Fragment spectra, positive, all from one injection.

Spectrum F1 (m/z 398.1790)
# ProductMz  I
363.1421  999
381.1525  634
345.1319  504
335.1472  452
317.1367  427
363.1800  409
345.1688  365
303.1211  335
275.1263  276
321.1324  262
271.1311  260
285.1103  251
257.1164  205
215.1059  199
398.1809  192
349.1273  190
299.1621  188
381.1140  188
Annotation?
Likely formula C19H24O8 ([M+NH4]+, ion C19H28NO8+). Observed at 317 s.
Peaks: m/z 215.1059 C14H15O2+; m/z 257.1164 C16H17O3+; m/z 271.1311 C17H19O3+; m/z 275.1263 C16H19O4+; m/z 285.1103 C17H17O4+; m/z 303.1211 C17H19O5+ (C2H9NO3 lost); m/z 317.1367 C18H21O5+ (CH7NO3 lost); m/z 321.1324 C17H21O6+ (C2H7NO2 lost); m/z 335.1472 C18H23O6+ (CH5NO2 lost); m/z 345.1319 C19H21O6+ (2 H2O + NH3 lost); m/z 349.1273 C18H21O7+ (CH7NO lost); m/z 363.1421 C19H23O7+ (H2O + NH3 lost); m/z 381.1525 C19H25O8+ (NH3 lost); m/z 398.1809 C19H28NO8+ (precursor)

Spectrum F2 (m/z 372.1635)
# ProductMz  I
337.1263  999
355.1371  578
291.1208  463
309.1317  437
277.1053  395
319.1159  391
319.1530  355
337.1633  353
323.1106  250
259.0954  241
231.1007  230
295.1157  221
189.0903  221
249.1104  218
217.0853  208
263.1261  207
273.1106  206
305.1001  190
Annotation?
Likely formula C17H22O8 ([M+NH4]+, ion C17H26NO8+). Observed at 294 s.
Peaks: m/z 189.0903 C12H13O2+; m/z 231.1007 C14H15O3+; m/z 249.1104 C14H17O4+; m/z 259.0954 C15H15O4+; m/z 263.1261 C15H19O4+; m/z 273.1106 C16H17O4+ (CH9NO4 lost); m/z 277.1053 C15H17O5+ (C2H9NO3 lost); m/z 291.1208 C16H19O5+ (CH7NO3 lost); m/z 295.1157 C15H19O6+ (C2H7NO2 lost); m/z 305.1001 C16H17O6+ (CH9NO2 lost); m/z 309.1317 C16H21O6+ (CH5NO2 lost); m/z 319.1159 C17H19O6+ (2 H2O + NH3 lost); m/z 323.1106 C16H19O7+ (CH7NO lost); m/z 337.1263 C17H21O7+ (H2O + NH3 lost); m/z 355.1371 C17H23O8+ (NH3 lost)

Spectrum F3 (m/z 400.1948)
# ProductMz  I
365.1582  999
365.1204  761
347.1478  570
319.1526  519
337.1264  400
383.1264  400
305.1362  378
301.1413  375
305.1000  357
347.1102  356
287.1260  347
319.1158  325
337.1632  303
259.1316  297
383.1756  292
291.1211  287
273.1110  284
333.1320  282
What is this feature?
Likely formula C19H26O8 ([M+NH4]+, ion C19H30NO8+). Observed at 316 s.
Peaks: m/z 259.1316 C16H19O3+; m/z 273.1110 C16H17O4+; m/z 287.1260 C17H19O4+; m/z 291.1211 C16H19O5+; m/z 301.1413 C18H21O4+ (CH9NO4 lost); m/z 305.1000 C16H17O6+ (C3H13NO2 lost); m/z 305.1362 C17H21O5+ (C2H9NO3 lost); m/z 319.1158 C17H19O6+ (C2H11NO2 lost); m/z 319.1526 C18H23O5+ (CH7NO3 lost); m/z 333.1320 C18H21O6+ (CH9NO2 lost); m/z 337.1264 C17H21O7+ (C2H9NO lost); m/z 337.1632 C18H25O6+ (CH5NO2 lost); m/z 347.1478 C19H23O6+ (2 H2O + NH3 lost); m/z 365.1582 C19H25O7+ (H2O + NH3 lost)

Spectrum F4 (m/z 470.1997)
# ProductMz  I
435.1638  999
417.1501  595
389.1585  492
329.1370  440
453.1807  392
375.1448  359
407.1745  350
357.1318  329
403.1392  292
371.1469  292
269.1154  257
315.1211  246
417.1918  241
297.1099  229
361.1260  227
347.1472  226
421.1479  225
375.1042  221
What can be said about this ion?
Likely formula C22H28O10 ([M+NH4]+, ion C22H32NO10+). Observed at 317 s.
Peaks: m/z 329.1370 C19H21O5+; m/z 347.1472 C19H23O6+; m/z 357.1318 C20H21O6+; m/z 361.1260 C19H21O7+; m/z 371.1469 C21H23O6+ (CH9NO4 lost); m/z 389.1585 C21H25O7+ (CH7NO3 lost); m/z 421.1479 C21H25O9+ (CH7NO lost); m/z 435.1638 C22H27O9+ (H2O + NH3 lost)

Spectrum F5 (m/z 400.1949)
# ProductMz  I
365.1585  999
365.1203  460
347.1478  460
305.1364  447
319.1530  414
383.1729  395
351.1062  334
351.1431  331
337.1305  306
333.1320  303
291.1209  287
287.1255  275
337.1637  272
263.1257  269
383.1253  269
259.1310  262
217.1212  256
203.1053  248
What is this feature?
Likely formula C19H26O8 ([M+NH4]+, ion C19H30NO8+). Observed at 348 s.
Peaks: m/z 203.1053 C13H15O2+; m/z 217.1212 C14H17O2+; m/z 259.1310 C16H19O3+; m/z 263.1257 C15H19O4+; m/z 291.1209 C16H19O5+; m/z 305.1364 C17H21O5+ (C2H9NO3 lost); m/z 319.1530 C18H23O5+ (CH7NO3 lost); m/z 333.1320 C18H21O6+ (CH9NO2 lost); m/z 337.1637 C18H25O6+ (CH5NO2 lost); m/z 347.1478 C19H23O6+ (2 H2O + NH3 lost); m/z 351.1431 C18H23O7+ (CH7NO lost); m/z 365.1585 C19H25O7+ (H2O + NH3 lost)

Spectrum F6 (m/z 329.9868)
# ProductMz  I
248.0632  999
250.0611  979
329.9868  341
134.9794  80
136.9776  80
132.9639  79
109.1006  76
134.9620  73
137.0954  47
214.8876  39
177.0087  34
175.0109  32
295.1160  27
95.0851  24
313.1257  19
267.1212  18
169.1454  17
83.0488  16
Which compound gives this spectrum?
No confident match or formula. Observed at 316 s.

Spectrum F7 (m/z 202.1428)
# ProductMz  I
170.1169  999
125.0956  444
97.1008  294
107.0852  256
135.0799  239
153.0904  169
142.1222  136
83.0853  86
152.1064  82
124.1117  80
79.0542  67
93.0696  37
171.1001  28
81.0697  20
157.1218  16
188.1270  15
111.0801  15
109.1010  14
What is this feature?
The ion is C10H20NO3+. Observed at 334 s.
Peaks: m/z 79.0542 C6H7+; m/z 83.0853 C6H11+; m/z 97.1008 C7H13+; m/z 107.0852 C8H11+ (C2H9NO3 lost); m/z 124.1117 C8H14N+ (C2H6O3 lost); m/z 125.0956 C8H13O+ (C2H7NO2 lost); m/z 135.0799 C9H11O+ (CH9NO2 lost); m/z 142.1222 C8H16NO+ (C2H4O2 lost); m/z 152.1064 C9H14NO+ (CH6O2 lost); m/z 153.0904 C9H13O2+ (CH7NO lost); m/z 170.1169 C9H16NO2+ (CH4O lost)

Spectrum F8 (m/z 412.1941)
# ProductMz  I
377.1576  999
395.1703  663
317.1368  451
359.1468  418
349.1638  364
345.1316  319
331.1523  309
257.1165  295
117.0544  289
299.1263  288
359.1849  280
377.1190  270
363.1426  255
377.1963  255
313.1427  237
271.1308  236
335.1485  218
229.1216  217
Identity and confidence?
Likely formula C20H26O8 ([M+NH4]+, ion C20H30NO8+). Observed at 380 s.
Peaks: m/z 117.0544 C5H9O3+; m/z 229.1216 C15H17O2+; m/z 271.1308 C17H19O3+; m/z 299.1263 C18H19O4+; m/z 313.1427 C19H21O4+ (CH9NO4 lost); m/z 317.1368 C18H21O5+ (C2H9NO3 lost); m/z 331.1523 C19H23O5+ (CH7NO3 lost); m/z 335.1485 C18H23O6+ (C2H7NO2 lost); m/z 345.1316 C19H21O6+ (CH9NO2 lost); m/z 349.1638 C19H25O6+ (CH5NO2 lost); m/z 359.1468 C20H23O6+ (2 H2O + NH3 lost); m/z 363.1426 C19H23O7+ (CH7NO lost); m/z 377.1576 C20H25O7+ (H2O + NH3 lost)

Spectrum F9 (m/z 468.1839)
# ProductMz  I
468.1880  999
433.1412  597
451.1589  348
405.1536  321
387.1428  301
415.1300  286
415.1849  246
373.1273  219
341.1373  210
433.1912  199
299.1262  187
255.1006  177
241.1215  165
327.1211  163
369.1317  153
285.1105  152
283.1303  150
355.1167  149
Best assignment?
Not annotated. Observed at 282 s.

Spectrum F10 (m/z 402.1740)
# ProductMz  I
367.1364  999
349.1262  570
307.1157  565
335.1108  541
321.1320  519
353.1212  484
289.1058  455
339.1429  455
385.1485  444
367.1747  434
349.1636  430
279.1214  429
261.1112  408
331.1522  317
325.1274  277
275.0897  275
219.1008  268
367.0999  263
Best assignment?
Likely formula C18H24O9 ([M+NH4]+, ion C18H28NO9+). Observed at 322 s.
Peaks: m/z 219.1008 C13H15O3+; m/z 261.1112 C15H17O4+; m/z 275.0897 C15H15O5+; m/z 279.1214 C15H19O5+; m/z 289.1058 C16H17O5+; m/z 307.1157 C16H19O6+ (C2H9NO3 lost); m/z 321.1320 C17H21O6+ (CH7NO3 lost); m/z 325.1274 C16H21O7+ (C2H7NO2 lost); m/z 335.1108 C17H19O7+ (CH9NO2 lost); m/z 339.1429 C17H23O7+ (CH5NO2 lost); m/z 349.1262 C18H21O7+ (2 H2O + NH3 lost); m/z 353.1212 C17H21O8+ (CH7NO lost); m/z 367.1364 C18H23O8+ (H2O + NH3 lost); m/z 385.1485 C18H25O9+ (NH3 lost)

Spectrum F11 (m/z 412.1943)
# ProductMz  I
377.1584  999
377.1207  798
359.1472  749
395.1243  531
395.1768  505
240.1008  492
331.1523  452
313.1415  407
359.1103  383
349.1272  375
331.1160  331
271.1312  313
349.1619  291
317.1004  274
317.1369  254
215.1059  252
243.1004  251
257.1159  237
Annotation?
Likely formula C20H26O8 ([M+NH4]+, ion C20H30NO8+). Observed at 292 s.
Peaks: m/z 215.1059 C14H15O2+; m/z 271.1312 C17H19O3+; m/z 313.1415 C19H21O4+ (CH9NO4 lost); m/z 317.1004 C17H17O6+ (C3H13NO2 lost); m/z 317.1369 C18H21O5+ (C2H9NO3 lost); m/z 331.1160 C18H19O6+ (C2H11NO2 lost); m/z 331.1523 C19H23O5+ (CH7NO3 lost); m/z 349.1272 C18H21O7+ (C2H9NO lost); m/z 359.1472 C20H23O6+ (2 H2O + NH3 lost); m/z 377.1584 C20H25O7+ (H2O + NH3 lost)

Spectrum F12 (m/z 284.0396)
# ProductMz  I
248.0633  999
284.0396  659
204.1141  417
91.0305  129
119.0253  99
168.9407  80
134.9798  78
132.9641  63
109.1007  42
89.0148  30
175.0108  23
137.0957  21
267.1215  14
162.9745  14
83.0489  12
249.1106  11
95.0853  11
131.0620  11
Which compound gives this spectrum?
Unassigned. Observed at 298 s.

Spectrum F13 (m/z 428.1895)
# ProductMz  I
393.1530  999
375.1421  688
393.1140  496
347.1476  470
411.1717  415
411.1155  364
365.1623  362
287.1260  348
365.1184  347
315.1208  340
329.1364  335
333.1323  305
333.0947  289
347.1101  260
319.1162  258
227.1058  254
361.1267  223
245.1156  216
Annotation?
Likely formula C20H26O9 ([M+NH4]+, ion C20H30NO9+). Observed at 290 s.
Peaks: m/z 227.1058 C15H15O2+; m/z 245.1156 C15H17O3+; m/z 287.1260 C17H19O4+; m/z 315.1208 C18H19O5+; m/z 319.1162 C17H19O6+; m/z 329.1364 C19H21O5+ (CH9NO4 lost); m/z 333.0947 C17H17O7+ (C3H13NO2 lost); m/z 333.1323 C18H21O6+ (C2H9NO3 lost); m/z 347.1101 C18H19O7+ (C2H11NO2 lost); m/z 347.1476 C19H23O6+ (CH7NO3 lost); m/z 361.1267 C19H21O7+ (CH9NO2 lost); m/z 375.1421 C20H23O7+ (2 H2O + NH3 lost); m/z 393.1530 C20H25O8+ (H2O + NH3 lost)

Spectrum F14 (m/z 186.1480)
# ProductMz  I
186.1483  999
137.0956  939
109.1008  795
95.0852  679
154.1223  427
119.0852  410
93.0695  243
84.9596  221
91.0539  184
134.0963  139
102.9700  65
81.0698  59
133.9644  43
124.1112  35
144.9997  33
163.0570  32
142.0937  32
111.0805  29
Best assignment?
The ion is C10H20NO2+. Observed at 347 s.
Peaks: m/z 81.0698 C6H9+; m/z 91.0539 C7H7+ (C3H13NO2 lost); m/z 93.0695 C7H9+ (C3H11NO2 lost); m/z 95.0852 C7H11+ (C3H9NO2 lost); m/z 109.1008 C8H13+ (C2H7NO2 lost); m/z 119.0852 C9H11+ (CH9NO2 lost); m/z 134.0963 C9H12N+ (CH8O2 lost); m/z 137.0956 C9H13O+ (CH7NO lost); m/z 154.1223 C9H16NO+ (CH4O lost); m/z 186.1483 C10H20NO2+ (precursor)

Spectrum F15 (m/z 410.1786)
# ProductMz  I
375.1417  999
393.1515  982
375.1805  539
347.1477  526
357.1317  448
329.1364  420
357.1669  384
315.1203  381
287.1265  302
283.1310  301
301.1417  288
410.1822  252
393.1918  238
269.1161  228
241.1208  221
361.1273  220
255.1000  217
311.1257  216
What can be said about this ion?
Likely formula C20H24O8 ([M+NH4]+, ion C20H28NO8+). Observed at 322 s.
Peaks: m/z 241.1208 C16H17O2+; m/z 269.1161 C17H17O3+; m/z 283.1310 C18H19O3+; m/z 287.1265 C17H19O4+; m/z 301.1417 C18H21O4+; m/z 311.1257 C19H19O4+ (CH9NO4 lost); m/z 329.1364 C19H21O5+ (CH7NO3 lost); m/z 347.1477 C19H23O6+ (CH5NO2 lost); m/z 357.1317 C20H21O6+ (2 H2O + NH3 lost); m/z 361.1273 C19H21O7+ (CH7NO lost); m/z 375.1417 C20H23O7+ (H2O + NH3 lost); m/z 410.1822 C20H28NO8+ (precursor)

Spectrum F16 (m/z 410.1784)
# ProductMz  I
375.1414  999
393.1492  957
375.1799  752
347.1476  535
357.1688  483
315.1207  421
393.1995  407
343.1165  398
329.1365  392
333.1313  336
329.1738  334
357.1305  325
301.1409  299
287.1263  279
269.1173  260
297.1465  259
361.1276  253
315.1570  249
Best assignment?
Likely formula C20H24O8 ([M+NH4]+, ion C20H28NO8+). Observed at 367 s.
Peaks: m/z 287.1263 C17H19O4+; m/z 297.1465 C19H21O3+; m/z 315.1207 C18H19O5+ (C2H9NO3 lost); m/z 315.1570 C19H23O4+ (CH5NO4 lost); m/z 329.1365 C19H21O5+ (CH7NO3 lost); m/z 333.1313 C18H21O6+ (C2H7NO2 lost); m/z 343.1165 C19H19O6+ (CH9NO2 lost); m/z 347.1476 C19H23O6+ (CH5NO2 lost); m/z 361.1276 C19H21O7+ (CH7NO lost); m/z 375.1414 C20H23O7+ (H2O + NH3 lost)

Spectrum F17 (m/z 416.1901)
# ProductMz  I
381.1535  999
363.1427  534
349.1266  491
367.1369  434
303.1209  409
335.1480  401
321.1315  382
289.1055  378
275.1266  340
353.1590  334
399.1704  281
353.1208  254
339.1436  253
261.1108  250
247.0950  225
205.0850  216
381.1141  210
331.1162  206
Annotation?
Likely formula C19H26O9 ([M+NH4]+, ion C19H30NO9+). Observed at 352 s.
Peaks: m/z 205.0850 C12H13O3+; m/z 275.1266 C16H19O4+; m/z 289.1055 C16H17O5+; m/z 303.1209 C17H19O5+; m/z 321.1315 C17H21O6+ (C2H9NO3 lost); m/z 331.1162 C18H19O6+ (CH11NO3 lost); m/z 335.1480 C18H23O6+ (CH7NO3 lost); m/z 349.1266 C18H21O7+ (CH9NO2 lost); m/z 353.1208 C17H21O8+ (C2H9NO lost); m/z 353.1590 C18H25O7+ (CH5NO2 lost); m/z 363.1427 C19H23O7+ (2 H2O + NH3 lost); m/z 367.1369 C18H23O8+ (CH7NO lost); m/z 381.1535 C19H25O8+ (H2O + NH3 lost)

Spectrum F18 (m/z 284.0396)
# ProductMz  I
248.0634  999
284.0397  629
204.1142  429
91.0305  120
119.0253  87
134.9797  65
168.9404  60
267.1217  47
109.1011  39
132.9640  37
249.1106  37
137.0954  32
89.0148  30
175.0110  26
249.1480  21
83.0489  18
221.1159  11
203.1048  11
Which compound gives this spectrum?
No annotation. Observed at 303 s.

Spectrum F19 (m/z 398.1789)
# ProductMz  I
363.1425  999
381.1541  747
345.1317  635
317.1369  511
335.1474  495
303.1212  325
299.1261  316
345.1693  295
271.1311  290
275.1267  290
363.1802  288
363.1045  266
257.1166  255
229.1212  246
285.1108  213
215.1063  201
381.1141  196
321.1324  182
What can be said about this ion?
Likely formula C19H24O8 ([M+NH4]+, ion C19H28NO8+). Observed at 289 s.
Peaks: m/z 215.1063 C14H15O2+; m/z 229.1212 C15H17O2+; m/z 257.1166 C16H17O3+; m/z 271.1311 C17H19O3+; m/z 275.1267 C16H19O4+; m/z 285.1108 C17H17O4+; m/z 299.1261 C18H19O4+ (CH9NO4 lost); m/z 303.1212 C17H19O5+ (C2H9NO3 lost); m/z 317.1369 C18H21O5+ (CH7NO3 lost); m/z 321.1324 C17H21O6+ (C2H7NO2 lost); m/z 335.1474 C18H23O6+ (CH5NO2 lost); m/z 345.1317 C19H21O6+ (2 H2O + NH3 lost); m/z 363.1425 C19H23O7+ (H2O + NH3 lost)

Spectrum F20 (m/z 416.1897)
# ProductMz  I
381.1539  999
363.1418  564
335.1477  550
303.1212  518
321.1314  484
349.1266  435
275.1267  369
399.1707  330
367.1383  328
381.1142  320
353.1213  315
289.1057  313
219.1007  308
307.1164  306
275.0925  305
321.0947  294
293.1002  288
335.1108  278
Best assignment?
Likely formula C19H26O9 ([M+NH4]+, ion C19H30NO9+). Observed at 322 s.
Peaks: m/z 219.1007 C13H15O3+; m/z 275.1267 C16H19O4+; m/z 289.1057 C16H17O5+; m/z 303.1212 C17H19O5+; m/z 307.1164 C16H19O6+; m/z 321.0947 C16H17O7+ (C3H13NO2 lost); m/z 321.1314 C17H21O6+ (C2H9NO3 lost); m/z 335.1108 C17H19O7+ (C2H11NO2 lost); m/z 335.1477 C18H23O6+ (CH7NO3 lost); m/z 349.1266 C18H21O7+ (CH9NO2 lost); m/z 353.1213 C17H21O8+ (C2H9NO lost); m/z 363.1418 C19H23O7+ (2 H2O + NH3 lost); m/z 367.1383 C18H23O8+ (CH7NO lost); m/z 381.1539 C19H25O8+ (H2O + NH3 lost)

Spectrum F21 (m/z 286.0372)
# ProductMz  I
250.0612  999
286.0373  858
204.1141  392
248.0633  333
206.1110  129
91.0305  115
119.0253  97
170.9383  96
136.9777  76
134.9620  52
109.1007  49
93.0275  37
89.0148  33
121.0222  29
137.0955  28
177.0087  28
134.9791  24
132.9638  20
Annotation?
No confident match or formula. Observed at 301 s.

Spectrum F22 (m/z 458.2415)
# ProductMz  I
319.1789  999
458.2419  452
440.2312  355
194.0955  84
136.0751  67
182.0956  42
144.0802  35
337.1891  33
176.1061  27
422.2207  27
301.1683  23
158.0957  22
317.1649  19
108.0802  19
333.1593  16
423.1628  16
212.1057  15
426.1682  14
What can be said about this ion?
The ion is C28H32N3O3+. Observed at 358 s.
Peaks: m/z 136.0751 C8H10NO+; m/z 182.0956 C13H12N+; m/z 194.0955 C14H12N+; m/z 319.1789 C21H23N2O+; m/z 440.2312 C28H30N3O2+ (H2O lost); m/z 458.2419 C28H32N3O3+ (precursor)

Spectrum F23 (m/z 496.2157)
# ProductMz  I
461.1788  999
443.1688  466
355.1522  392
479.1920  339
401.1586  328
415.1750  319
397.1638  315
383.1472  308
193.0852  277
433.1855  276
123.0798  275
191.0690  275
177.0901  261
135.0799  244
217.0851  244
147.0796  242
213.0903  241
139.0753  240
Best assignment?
Likely formula C24H30O10 ([M+NH4]+, ion C24H34NO10+). Observed at 349 s.
Peaks: m/z 123.0798 C8H11O+; m/z 135.0799 C9H11O+; m/z 139.0753 C8H11O2+; m/z 147.0796 C10H11O+; m/z 177.0901 C11H13O2+; m/z 191.0690 C11H11O3+; m/z 193.0852 C11H13O3+; m/z 213.0903 C14H13O2+; m/z 217.0851 C13H13O3+; m/z 355.1522 C21H23O5+; m/z 383.1472 C22H23O6+; m/z 397.1638 C23H25O6+ (CH9NO4 lost); m/z 401.1586 C22H25O7+ (C2H9NO3 lost); m/z 443.1688 C24H27O8+ (2 H2O + NH3 lost); m/z 461.1788 C24H29O9+ (H2O + NH3 lost)

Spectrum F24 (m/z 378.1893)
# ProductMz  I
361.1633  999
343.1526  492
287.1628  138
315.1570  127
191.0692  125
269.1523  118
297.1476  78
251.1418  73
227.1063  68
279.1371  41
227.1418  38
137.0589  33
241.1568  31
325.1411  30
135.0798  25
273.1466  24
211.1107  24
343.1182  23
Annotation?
Likely formula C20H24O6 ([M+NH4]+, ion C20H28NO6+). Observed at 359 s.
Peaks: m/z 191.0692 C11H11O3+; m/z 227.1063 C15H15O2+; m/z 251.1418 C18H19O+; m/z 269.1523 C18H21O2+; m/z 279.1371 C19H19O2+ (CH9NO4 lost); m/z 287.1628 C18H23O3+ (C2H5NO3 lost); m/z 297.1476 C19H21O3+ (CH7NO3 lost); m/z 315.1570 C19H23O4+ (CH5NO2 lost); m/z 343.1526 C20H23O5+ (H2O + NH3 lost); m/z 361.1633 C20H25O6+ (NH3 lost)
Ranked candidates for C20H24O6 [M+NH4]+: 0.45 Triptolide, CC(C)C12OC1C1OC13C1(C)CCC4=C(COC4=O)C1CC1OC13C2O; 0.27 Tripdioltonide, CC(C)C12OC1C(O)C1=C(C(=O)CC3C4=C(CCC13C)C(=O)OC4)C2O; 0.05 C=C(C(=O)O)C1CCC2C(C1)C(=O)C(O)=C1C(C)(C)C3CC(=O)C12CO3; 0.23 not listed

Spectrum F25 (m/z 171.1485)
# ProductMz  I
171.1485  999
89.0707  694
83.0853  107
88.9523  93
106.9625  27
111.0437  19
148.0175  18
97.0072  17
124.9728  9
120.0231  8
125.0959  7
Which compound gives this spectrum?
Likely formula C9H18N2O ([M+H]+, ion C9H19N2O+). Observed at 335 s.
Peaks: m/z 83.0853 C6H11+ (C3H8N2O lost); m/z 89.0707 C3H9N2O+ (C6H10 lost); m/z 171.1485 C9H19N2O+ (precursor)
Ranked candidates for C9H18N2O [M+H]+: 0.08 2-amino-N-cyclohexylpropanamide, CC(N)C(=O)NC1CCCCC1; 0.04 2-(methylamino)-N-(1-methylcyclopentyl)acetamide, CNCC(=O)NC1(C)CCCC1; 0.04 1-Cyclohexyl-3-ethylurea, CCNC(=O)NC1CCCCC1; 0.84 not listed

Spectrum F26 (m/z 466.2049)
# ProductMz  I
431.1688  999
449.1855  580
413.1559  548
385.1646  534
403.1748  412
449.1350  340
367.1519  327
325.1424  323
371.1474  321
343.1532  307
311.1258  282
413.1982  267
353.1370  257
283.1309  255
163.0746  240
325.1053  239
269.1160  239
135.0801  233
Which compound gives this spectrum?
Likely formula C23H28O9 ([M+NH4]+, ion C23H32NO9+). Observed at 340 s.
Peaks: m/z 135.0801 C9H11O+; m/z 163.0746 C10H11O2+; m/z 269.1160 C17H17O3+; m/z 283.1309 C18H19O3+; m/z 325.1424 C20H21O4+; m/z 343.1532 C20H23O5+; m/z 353.1370 C21H21O5+; m/z 367.1519 C22H23O5+ (CH9NO4 lost); m/z 371.1474 C21H23O6+ (C2H9NO3 lost); m/z 431.1688 C23H27O8+ (H2O + NH3 lost)

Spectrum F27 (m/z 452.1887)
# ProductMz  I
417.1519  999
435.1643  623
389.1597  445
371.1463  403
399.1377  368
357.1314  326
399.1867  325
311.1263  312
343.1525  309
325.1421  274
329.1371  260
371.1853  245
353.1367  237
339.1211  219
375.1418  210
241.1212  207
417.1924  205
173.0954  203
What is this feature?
The ion is C22H30NO9+. Observed at 319 s.
Peaks: m/z 173.0954 C12H13O+; m/z 241.1212 C16H17O2+; m/z 311.1263 C19H19O4+; m/z 325.1421 C20H21O4+; m/z 329.1371 C19H21O5+; m/z 339.1211 C20H19O5+; m/z 343.1525 C20H23O5+; m/z 353.1367 C21H21O5+ (CH9NO4 lost); m/z 357.1314 C20H21O6+ (C2H9NO3 lost); m/z 371.1463 C21H23O6+ (CH7NO3 lost); m/z 375.1418 C20H23O7+ (C2H7NO2 lost); m/z 399.1867 C19H29NO8+•; m/z 417.1519 C22H25O8+ (H2O + NH3 lost); m/z 435.1643 C22H27O9+ (NH3 lost)

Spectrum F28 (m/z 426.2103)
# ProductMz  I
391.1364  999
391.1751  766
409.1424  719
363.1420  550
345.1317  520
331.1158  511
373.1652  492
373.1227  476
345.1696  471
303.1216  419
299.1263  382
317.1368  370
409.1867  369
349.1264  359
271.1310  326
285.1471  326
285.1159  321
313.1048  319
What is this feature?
Unassigned. Observed at 331 s.

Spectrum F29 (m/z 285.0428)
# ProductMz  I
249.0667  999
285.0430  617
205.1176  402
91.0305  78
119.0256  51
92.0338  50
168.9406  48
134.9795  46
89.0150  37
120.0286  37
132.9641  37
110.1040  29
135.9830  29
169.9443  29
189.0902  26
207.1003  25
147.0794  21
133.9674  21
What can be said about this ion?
No confident match or formula. Observed at 300 s.

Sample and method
Source given for the study: environmental samples
Instrument: Q Exactive
Run details: material: soil dissolved organic matter; extract: solid phase extraction (PPL), methanol; method: C18 reverse phase, positive mode, Q Exactive; setting: Amazon rain-forest soil
Study: Soil DOM
Keywords: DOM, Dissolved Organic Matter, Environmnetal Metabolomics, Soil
